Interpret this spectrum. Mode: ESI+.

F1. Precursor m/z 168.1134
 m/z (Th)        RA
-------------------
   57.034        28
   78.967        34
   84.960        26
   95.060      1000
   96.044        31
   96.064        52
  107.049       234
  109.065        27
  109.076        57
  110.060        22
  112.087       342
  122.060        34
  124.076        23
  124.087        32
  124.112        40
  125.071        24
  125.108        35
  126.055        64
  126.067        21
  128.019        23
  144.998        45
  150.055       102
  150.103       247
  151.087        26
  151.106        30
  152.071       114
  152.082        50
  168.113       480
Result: C8H13N3O, [M+H]+, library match (level 2). SMILES CCC(=O)NCCc1c[nH]cn1. Elutes at 0.3 min.
Peak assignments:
168.113 precursor
151.087 C8H11N2O+ (NH3 lost)
150.103 C8H12N3+ (H2O lost)
125.071 C6H9N2O+ (C2H5N lost)
122.060 C7H8NO+ (CH6N2 lost)
112.087 C5H10N3+ from *NCCc1c[nH]cn1
110.060 C6H8NO+ (C2H6N2 lost)
109.076 C6H9N2+ (C2H5NO lost)
107.049 C7H7O+ (CH7N3 lost)
96.044 C5H6NO+ (C3H8N2 lost)
95.060 C5H7N2+ from *CCc1c[nH]cn1
57.034 C3H5O+

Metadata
Organism or sample type: Homo sapiens
Instrument: Q Exactive
Preparation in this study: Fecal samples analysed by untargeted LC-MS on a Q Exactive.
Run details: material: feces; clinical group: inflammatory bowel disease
Title: IBD Stool Samples Metabolomics
Tags: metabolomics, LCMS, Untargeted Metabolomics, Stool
